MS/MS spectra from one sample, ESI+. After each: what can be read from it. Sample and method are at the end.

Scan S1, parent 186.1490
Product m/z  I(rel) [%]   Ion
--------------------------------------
81.0701      100          C6H9+
85.0650      35           C5H9O+
91.0544      12           C7H7+ loss of C3H13NO2
107.0855     7            C8H11+ loss of C2H9NO2
109.1013     15           C8H13+ loss of C2H7NO2
123.1169     33           C9H15+ loss of CH5NO2
133.1013     34           C10H13+ loss of 2 H2O + NH3
151.1119     22           C10H15O+ loss of H2O + NH3
169.1225     18           C10H17O2+ loss of NH3
186.1496     7            C10H20NO2+ (precursor)
Annotation?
Ion formula C10H20NO2+; adduct and structure open. Eluted at 540 s.

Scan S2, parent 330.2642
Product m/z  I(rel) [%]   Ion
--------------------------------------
85.0649      3
95.0492      58           C6H7O+
121.1013     7            C9H13+
127.0754     100          C7H11O2+
145.1013     3
161.1323     3
185.1325     4
203.1431     7
221.1539     27
253.1800     14           C15H25O3+ loss of C3H11NO
Best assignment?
Ion C18H36NO4+, likely [M+NH4]+ of C18H32O4; structure open. Eluted at 540 s.

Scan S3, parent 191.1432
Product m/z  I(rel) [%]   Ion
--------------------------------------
81.0701      29           C6H9+
95.0857      77           C7H11+ loss of C6H8O
105.0699     37           C8H9+ loss of C5H10O
107.0856     100          C8H11+ loss of C5H8O
131.0857     35           C10H11+ loss of C3H8O
133.1014     48           C10H13+ loss of C3H6O
145.1014     61           C11H13+ loss of C2H6O
173.0963     41
173.1325     39           C13H17+ loss of H2O
191.1429     63           C13H19O+ (precursor)
Best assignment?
Ion formula C13H19O+; adduct and structure open. Eluted at 543 s.

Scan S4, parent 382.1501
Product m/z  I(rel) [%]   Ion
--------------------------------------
83.0494      4
87.0442      4
111.0439     4
113.0598     2
127.0755     3
149.0235     12           C8H5O3+
155.0704     45           C8H11O3+
193.0497     68           C10H9O4+
237.0760     62           C12H13O5+
365.1236     100          C18H21O8+ loss of NH3
Annotation?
Ion C18H24NO8+, likely [M+NH4]+ of C18H20O8; structure open. Likely class: Carboxylic acids and derivatives. Eluted at 545 s.
Possible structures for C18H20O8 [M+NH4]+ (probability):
O=C1CCCCC(=O)OCCOC(=O)c2cccc(c2)C(=O)OCCO1: 0.15
O=C1CCCCC(=O)OCCOC(=O)c2ccccc2C(=O)OCCO1 (in silico): 0.05
O=C1CCCCC(=O)OCCOC(=O)c2ccc(cc2)C(=O)OCCO1 (in silico): 0.03
other: 0.77

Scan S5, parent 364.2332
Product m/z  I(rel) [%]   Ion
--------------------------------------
87.0442      16           C4H7O2+
111.0441     53           C6H7O2+
115.0754     22           C6H11O2+
129.0547     31           C6H9O3+
143.0704     90           C7H11O3+
147.0653     13           C6H11O4+
161.0810     100          C7H13O4+
187.0966     16           C9H15O4+
215.0916     47
247.1178     97           C11H19O6+
What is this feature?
Ion C17H34NO7+, likely [M+NH4]+ of C17H30O7; structure open. Likely class: Fatty Acyls. Eluted at 546 s.

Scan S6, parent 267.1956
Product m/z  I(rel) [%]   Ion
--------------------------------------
133.1012     9            C10H13+
147.1169     11           C11H15+
161.1326     7            C12H17+
163.1482     13           C12H19+
177.1639     7            C13H21+ loss of C3H6O3
189.1638     17
203.1796     14           C15H23+ loss of CH2O2 + H2O
213.1639     7            C16H21+ loss of 3 H2O
221.1902     12           C15H25O+ loss of CH2O2
249.1851     100          C16H25O2+ loss of H2O
Identity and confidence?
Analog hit: FA 18:2;O | [M+H]+ | delta -30.0470 | -C2H6. That gives C16H26O3 ([M+H]+). The formula is firmer than the structure. Eluted at 547 s.

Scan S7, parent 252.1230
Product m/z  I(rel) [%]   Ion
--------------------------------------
150.0548     1
178.0500     3
196.0604     75           C9H10NO4+ loss of C4H8
206.0814     1
224.0918     84           C11H14NO4+ loss of C2H4
252.1232     100          C13H18NO4+ (precursor)
What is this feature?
Ion formula C13H18NO4+; adduct and structure open. Likely class: Pyridines and derivatives. Eluted at 547 s.

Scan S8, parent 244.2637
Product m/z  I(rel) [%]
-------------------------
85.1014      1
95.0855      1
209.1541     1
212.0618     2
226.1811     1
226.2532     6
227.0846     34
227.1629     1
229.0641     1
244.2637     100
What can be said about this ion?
No annotation. Eluted at 549 s.

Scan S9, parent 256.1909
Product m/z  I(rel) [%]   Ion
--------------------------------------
79.0546      1
89.0599      14
105.0700     100          C8H9+
117.0911     5            C6H13O2+
135.1016     62           C6H15O3+
Identity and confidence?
Ion C14H26NO3+, likely [M+NH4]+ of C14H22O3; structure open. Likely class: Benzene and substituted derivatives. Eluted at 550 s.
Possible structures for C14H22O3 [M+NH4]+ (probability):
CCOCCOCCOC(C)c1ccccc1 (in silico): 0.15
other: 0.85

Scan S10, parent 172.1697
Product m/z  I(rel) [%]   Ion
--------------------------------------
88.0759      19           C4H10NO+ loss of C6H12
100.1122     4            C6H14N+ loss of C4H8O
101.1155     4
102.0915     11           C5H12NO+ loss of C5H10
109.1013     6            C8H13+ loss of C2H9NO
116.1071     3            C6H14NO+ loss of C4H8
130.9666     5
143.1505     3
148.9772     6
172.1698     100          C10H22NO+ (precursor)
Identity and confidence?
Ion C10H22NO+, likely [M+H]+ of C10H21NO; structure open. Eluted at 551 s.
Possible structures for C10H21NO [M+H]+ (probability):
Decanamide, CCCCCCCCCC(N)=O: 0.12
N,N-Dimethyloctanamide, CCCCCCCC(=O)N(C)C: 0.07
other: 0.81

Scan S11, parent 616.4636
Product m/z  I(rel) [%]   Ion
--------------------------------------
89.0599      3
99.0805      5            C6H11O+
101.0963     4            C6H13O+
115.0755     16           C6H11O2+
117.0911     100          C6H13O2+
175.1331     38           C9H19O3+
233.1749     19           C12H25O4+
251.1863     2
291.2169     5            C15H31O5+
599.4362     3
What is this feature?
[M+NH4]+ of C30H62O11: PPG (10), CC(O)COC(C)COC(C)COC(C)COC(C)COC(C)COC(C)COC(C)COC(C)COC(C)CO, or an isomer much like it. Likely class: Organooxygen compounds. Eluted at 551 s.
Possible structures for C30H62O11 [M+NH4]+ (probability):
PPG (10), CC(O)COC(C)COC(C)COC(C)COC(C)COC(C)COC(C)COC(C)COC(C)COC(C)CO: 0.48
CC(O)COC(C)COC(C)COC(C)COC(C)COCC(C)OCC(C)OCC(C)OCC(C)OCC(C)O: 0.10
other: 0.42

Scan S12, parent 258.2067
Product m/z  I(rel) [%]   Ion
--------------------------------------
81.0701      9            C6H9+
83.0857      6            C6H11+
95.0856      7            C7H11+
107.0856     7            C8H11+
163.1482     21           C12H19+ loss of C2H9NO3
173.1326     8            C13H17+ loss of CH11NO3
180.1747     24           C12H22N+ loss of C2H6O3
181.1588     10           C12H21O+ loss of C2H7NO2
208.1697     11           C13H22NO+ loss of CH6O2
226.1803     100          C13H24NO2+ loss of CH4O
Which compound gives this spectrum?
Ion formula C14H28NO3+; adduct and structure open. Likely class: Fatty Acyls. Eluted at 552 s.

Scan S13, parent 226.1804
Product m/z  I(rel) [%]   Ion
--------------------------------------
81.0701      21           C6H9+
83.0858      22           C6H11+
91.0543      29           C7H7+
95.0856      18           C7H11+
107.0856     18           C8H11+
121.1013     15           C9H13+
163.1483     32           C12H19+ loss of CH5NO2
180.1748     69           C12H22N+ loss of CH2O2
208.1695     15           C13H22NO+ loss of H2O
226.1804     100          C13H24NO2+ (precursor)
Which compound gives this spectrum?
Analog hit: Brassylic acid | O=C(O)CCCCCCCCCCCC(=O)O | [M+H-H2O]+ | delta -0.9840 | +HN -O. That gives C13H24NO2+. The link is tentative. Co-elutes with S12, which gives this ion as a fragment: possibly formed in the source. Eluted at 552 s.

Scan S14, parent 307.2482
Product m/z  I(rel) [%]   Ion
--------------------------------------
95.0856      4            C7H11+
97.1014      11           C7H13+
101.0965     6            C6H13O+
115.1119     77           C7H15O+
117.0911     54           C6H13O2+
173.1538     100          C10H21O2+
175.1331     4            C9H19O3+
289.1810     7
289.2181     5
307.2488     9            C16H35O5+ (precursor)
Annotation?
Ion C16H35O5+, likely [M+H]+ of C16H34O5; structure open. Eluted at 552 s.

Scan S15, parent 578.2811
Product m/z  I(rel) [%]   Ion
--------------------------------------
83.0494      5            C5H7O+
83.0857      3
111.0440     16           C6H7O2+
127.0753     3
129.0547     5            C6H9O3+
155.0704     83           C8H11O3+
173.0811     100          C8H13O4+
217.1073     33           C10H17O5+
389.1803     4
561.2547     59           C26H41O13+ loss of NH3
What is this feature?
Ion C26H44NO13+, likely [M+NH4]+ of C26H40O13; structure open. Likely class: Carboxylic acids and derivatives. Eluted at 553 s.

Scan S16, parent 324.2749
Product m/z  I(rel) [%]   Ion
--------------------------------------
97.1013      6            C7H13+
101.0962     6            C6H13O+
115.1119     60           C7H15O+
117.0911     36           C6H13O2+
173.1538     100          C10H21O2+
175.1334     5            C9H19O3+
231.1946     4
289.1797     3
307.1910     3
307.2482     62           C16H35O5+ loss of NH3
Annotation?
Ion C16H38NO5+, likely [M+NH4]+ of C16H34O5; structure open. Likely class: Organooxygen compounds. Eluted at 554 s.
Possible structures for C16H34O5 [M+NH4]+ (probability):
CCCCOCC(C)OCC(C)OCC(C)OCC(C)O: 0.45
3-[3-[3-(3-butoxypropoxy)propoxy]propoxy]propan-1-ol, CCCCOCCCOCCCOCCCOCCCO: 0.16
2-[2-[2-(2-butoxypropoxy)propoxy]propoxy]propan-1-ol, CCCCOC(C)COC(C)COC(C)COC(C)CO: 0.04
other: 0.35

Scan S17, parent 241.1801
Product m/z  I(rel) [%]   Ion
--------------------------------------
81.0701      21           C6H9+
95.0856      31           C7H11+
109.1013     19           C8H13+
121.1014     32           C9H13+
145.1013     19           C11H13+ loss of C3H12O3
147.1170     54           C11H15+ loss of C3H10O3
177.1638     19           C13H21+ loss of CH2O2 + H2O
187.1483     52           C14H19+ loss of 3 H2O
205.1589     19           C14H21O+ loss of 2 H2O
223.1696     100          C14H23O2+ loss of H2O
Best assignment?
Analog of FA 18:2;O; mass difference -56.0626, -C4H8. Likely C14H24O3, observed as [M+H]+. Reads as C4H8 fewer (shorter chain). Treat the relationship as a lead only. Eluted at 554 s.

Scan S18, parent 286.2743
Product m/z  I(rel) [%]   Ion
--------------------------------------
81.0700      2
123.1169     2
142.1228     100          C8H16NO+
153.0911     6
174.1490     12           C9H20NO2+
186.1858     2
241.1617     2
251.1646     2
251.2003     6
286.2755     21           C17H36NO2+ (precursor)
Best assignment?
Ion formula C17H36NO2+; adduct and structure open. Eluted at 555 s.

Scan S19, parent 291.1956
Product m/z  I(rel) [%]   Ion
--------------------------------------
83.0858      20           C6H11+
95.0857      14           C7H11+
156.1103     14
175.1116     14           C12H15O+
231.1376     16           C15H19O2+ loss of C3H8O
231.1751     24           C16H23O+ loss of C2H4O2
255.1740     23           C18H23O+ loss of 2 H2O
273.1499     15
273.1849     96           C18H25O2+ loss of H2O
291.1947     100          C18H27O3+ (precursor)
Annotation?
Ion formula C18H27O3+; adduct and structure open. Eluted at 556 s.

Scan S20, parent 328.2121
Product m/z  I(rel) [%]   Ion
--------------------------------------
91.0543      12           C7H7+
93.0700      50           C7H9+
99.0441      100          C5H7O2+
107.0855     10           C8H11+
111.0803     13           C7H11O+
125.0961     13           C8H13O+
143.1068     25           C8H15O2+
209.1180     8            C12H17O3+
237.1125     10
311.1859     11           C17H27O5+ loss of NH3
What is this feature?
Ion formula C17H30NO5+; adduct and structure open. Eluted at 556 s.

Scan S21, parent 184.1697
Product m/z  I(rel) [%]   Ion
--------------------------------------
83.0858      1
86.0965      1
110.0964     1
113.1074     1
128.1071     17           C7H14NO+ loss of C4H8
128.1434     11           C8H18N+ loss of C3H4O
130.1591     21           C8H20N+ loss of C3H2O
184.1698     100          C11H22NO+ (precursor)
Best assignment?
Ion C11H22NO+, likely [M+H]+ of C11H21NO; structure open. Eluted at 557 s.
Possible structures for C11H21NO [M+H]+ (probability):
N,N-dibutylprop-2-enamide, C=CC(=O)N(CCCC)CCCC: 0.14
other: 0.86

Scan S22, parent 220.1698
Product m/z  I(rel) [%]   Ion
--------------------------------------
83.9472      3
100.0760     9            C5H10NO+
105.0698     14           C8H9+
119.0855     25           C9H11+
147.0805     11           C10H11O+ loss of C4H11N
162.1366     4
193.9311     3
202.1292     3
220.1698     100          C14H22NO+ (precursor)
What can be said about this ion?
Ion C14H22NO+, likely [M+H]+ of C14H21NO; structure open. Eluted at 557 s.

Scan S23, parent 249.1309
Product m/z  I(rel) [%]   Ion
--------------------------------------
111.0443     6
133.1011     7            C10H13+
147.1171     6            C11H15+
161.0421     17           C10H9S+ loss of C5H12O
175.0578     57           C11H11S+ loss of C4H10O
189.0734     33           C12H13S+ loss of C3H8O
203.0888     7            C13H15S+ loss of C2H6O
203.1795     7
231.1745     18
249.1306     100          C15H21OS+ (precursor)
What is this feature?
Ion formula C15H21OS+; adduct and structure open. Eluted at 558 s.

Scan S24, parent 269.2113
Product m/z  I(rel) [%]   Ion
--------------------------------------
81.0702      11           C6H9+
83.0858      100          C6H11+
93.0700      24           C7H9+
107.0854     13           C8H11+
109.1013     22           C8H13+
133.1013     53           C10H13+
151.1120     63           C10H15O+
169.1225     37           C10H17O2+
187.1331     27           C10H19O3+ loss of C6H10
269.2099     21           C16H29O3+ (precursor)
Annotation?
Ion formula C16H29O3+; adduct and structure open. Eluted at 560 s.

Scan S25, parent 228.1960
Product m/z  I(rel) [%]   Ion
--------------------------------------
81.0701      41           C6H9+
83.0857      35           C6H11+
95.0856      100          C7H11+
97.1012      27           C7H13+
109.1012     64           C8H13+
119.0856     20           C9H11+
133.1012     23           C10H13+ loss of C3H13NO2
147.1169     13           C11H15+ loss of C2H11NO2
175.1482     73           C13H19+ loss of 2 H2O + NH3
193.1587     29           C13H21O+ loss of H2O + NH3
Best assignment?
Ion formula C13H26NO2+; adduct and structure open. Likely class: Fatty Acyls. Eluted at 564 s.

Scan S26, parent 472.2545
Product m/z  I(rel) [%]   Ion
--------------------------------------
105.0337     29           C7H5O+
111.0443     9            C6H7O2+
149.0599     10           C9H9O2+
155.0705     11           C8H11O3+
163.0755     100          C10H11O2+
169.0861     5            C9H13O3+
173.0811     11           C8H13O4+
217.1072     10           C10H17O5+
239.1277     6            C13H19O4+
275.1493     18           C13H23O6+
Identity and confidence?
Ion C23H38NO9+, likely [M+NH4]+ of C23H34O9; structure open. Likely class: Benzene and substituted derivatives. Eluted at 565 s.

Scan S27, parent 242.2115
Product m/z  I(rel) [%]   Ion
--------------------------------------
81.0701      13           C6H9+
83.0857      8            C6H11+
93.0700      7            C7H9+
95.0856      22           C7H11+
109.1013     13           C8H13+
133.1012     8            C10H13+
175.1483     12           C13H19+ loss of CH9NO2
210.1854     26           C13H24NO+ loss of CH4O
225.1853     9            C14H25O2+ loss of NH3
242.2117     100          C14H28NO2+ (precursor)
Identity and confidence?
Ion formula C14H28NO2+; adduct and structure open. Eluted at 566 s.

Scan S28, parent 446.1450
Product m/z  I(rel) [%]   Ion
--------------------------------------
112.1122     3
128.0708     10
130.1226     2
149.0236     2
156.1022     100          C8H14NO2+
193.0497     5            C10H9O4+
212.1647     12
237.0757     2
281.1023     37           C14H17O6+
346.2222     5
What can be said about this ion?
Tentative composition C22H24NO9+. Likely class: Carboxylic acids and derivatives. Eluted at 568 s.

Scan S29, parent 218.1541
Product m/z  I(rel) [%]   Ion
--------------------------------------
91.0542      2
93.0701      2
105.0699     1
109.0650     2
118.0652     3
119.0493     100          C8H7O+ loss of C6H13N
146.0966     3
164.1072     35           C10H14NO+ loss of C4H6
176.1059     1
218.1541     93           C14H20NO+ (precursor)
What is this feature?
Ion C14H20NO+, likely [M+H]+ of C14H19NO; structure open. Eluted at 569 s.

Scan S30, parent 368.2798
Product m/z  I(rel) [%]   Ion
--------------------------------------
89.0598      43
95.0856      92           C7H11+
98.9843      50
107.0855     48           C8H11+
121.1013     61           C9H13+
149.0603     100          C9H9O2+
287.2013     65           C19H27O2+ loss of C2H11NO2
305.2111     74           C19H29O3+ loss of C2H9NO
333.2066     78
350.2838     47
Annotation?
Ion formula C21H38NO4+; adduct and structure open. Eluted at 571 s.
Possible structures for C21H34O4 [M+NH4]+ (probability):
Tetrahydrocorticosterone, CC12CC(O)C3C(CCC4CC(O)CCC43C)C1CCC2C(=O)CO: 0.06
CC(O)C1C(O)CC2C3CCC4CC(O)CCC4(C)C3CC(=O)C21C: 0.04
other: 0.90

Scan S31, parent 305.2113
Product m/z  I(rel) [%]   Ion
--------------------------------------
95.0857      100          C7H11+
107.0856     7            C8H11+
115.0755     9
119.0855     7            C9H11+
135.0806     7            C9H11O+
157.1013     7            C12H13+
229.1584     8            C16H21O+ loss of C3H8O2
269.1902     8            C19H25O+ loss of 2 H2O
287.2005     23           C19H27O2+ loss of H2O
305.2113     48           C19H29O3+ (precursor)
Identity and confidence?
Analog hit: Isopetasol | CC(C)=C1CC2(C)C(=CC1=O)CCC(O)C2C | [M+H]+ | delta +70.0419 | +C4H6O. That gives C19H28O3 ([M+H]+). The formula is firmer than the structure. May be an in-source fragment of S30. Eluted at 571 s.

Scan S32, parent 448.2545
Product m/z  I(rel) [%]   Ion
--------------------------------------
83.0493      4
101.0598     3
111.0441     16           C6H7O2+
129.0547     7            C6H9O3+
155.0704     31           C8H11O3+
173.0811     37           C8H13O4+
179.1068     3
217.1073     34           C10H17O5+
345.1548     6            C16H25O8+
431.2280     100          C21H35O9+ loss of NH3
Which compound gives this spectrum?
Ion C21H38NO9+, likely [M+NH4]+ of C21H34O9; structure open. Eluted at 572 s.

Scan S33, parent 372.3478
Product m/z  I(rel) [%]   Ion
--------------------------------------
81.0702      1            C6H9+
83.0858      1            C6H11+
88.0759      5            C4H10NO+
95.0856      2            C7H11+
98.9843      2
102.0916     3            C5H12NO+
106.0864     2            C4H12NO2+
310.3107     2            C20H40NO+ loss of C2H6O2
354.3372     28           C22H44NO2+ loss of H2O
372.3483     100          C22H46NO3+ (precursor)
Which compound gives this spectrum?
Ion formula C22H46NO3+; adduct and structure open. Eluted at 574 s.

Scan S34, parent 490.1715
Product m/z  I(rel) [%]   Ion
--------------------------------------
149.0233     34           C8H5O3+
175.0390     2
193.0495     32           C10H9O4+
219.0651     2
263.0912     2
341.0657     3
385.0918     10           C20H17O8+
403.1025     23           C20H19O9+ loss of C4H9NO
429.1180     50           C22H21O9+ loss of C2H7NO
473.1443     100          C24H25O10+ loss of NH3
What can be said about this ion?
Ion C24H28NO10+, likely [M+NH4]+ of C24H24O10; structure open. Likely class: Carboxylic acids and derivatives. Eluted at 574 s.
Possible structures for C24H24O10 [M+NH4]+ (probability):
O=C1OCCOCCOC(=O)c2ccc(cc2)C(=O)OCCOCCOC(=O)c2ccc1cc2: 0.22
O=C1OCCOCCOC(=O)c2cccc(c2)C(=O)OCCOCCOC(=O)c2cccc1c2: 0.13
O=C1OCCOCCOC(=O)c2ccccc2C(=O)OCCOCCOC(=O)c2ccccc21: 0.05
other: 0.60

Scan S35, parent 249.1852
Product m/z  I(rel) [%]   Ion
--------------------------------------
119.0857     37           C9H11+
121.1013     22           C9H13+
133.1014     36           C10H13+
139.1119     29           C9H15O+
153.1276     23           C10H17O+ loss of C6H8O
173.1327     26           C13H17+ loss of C3H8O2
189.1640     30           C14H21+ loss of C2H4O2
203.1798     26           C15H23+ loss of CH2O2
231.1746     34           C16H23O+ loss of H2O
249.1853     100          C16H25O2+ (precursor)
Annotation?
Ion formula C16H25O2+; adduct and structure open. Eluted at 575 s.

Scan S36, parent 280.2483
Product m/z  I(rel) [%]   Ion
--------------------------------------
89.0599      70
107.0704     4            C4H11O3+
133.0861     14
151.0967     100          C6H15O4+
235.1327     2
262.1872     2
263.1640     3
263.2226     7            C14H31O4+ loss of NH3
What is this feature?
Ion C14H34NO4+, likely [M+NH4]+ of C14H30O4; structure open. Likely class: Organooxygen compounds. Eluted at 577 s.
Possible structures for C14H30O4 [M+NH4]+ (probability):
2-[2-(2-octoxyethoxy)ethoxy]ethanol, CCCCCCCCOCCOCCOCCO: 0.43
other: 0.57

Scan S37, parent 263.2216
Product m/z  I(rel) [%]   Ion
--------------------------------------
75.0444      58           C3H7O2+
83.0859      18           C6H11+
89.0599      100
109.1010     12           C8H13+
121.1012     21           C9H13+
133.0862     13
151.0966     45           C6H15O4+
175.0578     33
189.0739     26
245.1911     14
Which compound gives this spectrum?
Ion C14H31O4+, likely [M+H]+ of C14H30O4; structure open. Likely class: Organooxygen compounds. Eluted at 577 s.
Possible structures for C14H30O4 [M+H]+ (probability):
2-[2-(2-octoxyethoxy)ethoxy]ethanol, CCCCCCCCOCCOCCOCCO: 0.14
other: 0.86

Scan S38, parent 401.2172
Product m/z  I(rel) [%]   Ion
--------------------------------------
83.0494      10           C5H7O+
101.0598     33           C5H9O2+
111.0441     66           C6H7O2+
129.0547     72           C6H9O3+
147.0653     44           C6H11O4+
183.1017     29           C10H15O3+
201.1122     100          C10H17O4+
255.1593     7            C14H23O4+
329.1591     4            C16H25O7+ loss of C4H8O
341.2090     4
What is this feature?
Ion formula C20H33O8+; adduct and structure open. Likely class: Carboxylic acids and derivatives. Eluted at 578 s.

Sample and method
Source given for the study: environmental samples
MS platform: Q Exactive
Study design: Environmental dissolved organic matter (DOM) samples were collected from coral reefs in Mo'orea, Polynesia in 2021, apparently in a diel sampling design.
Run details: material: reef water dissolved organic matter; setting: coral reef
Dataset: Moorea2021 Diel PearlJam Recharge
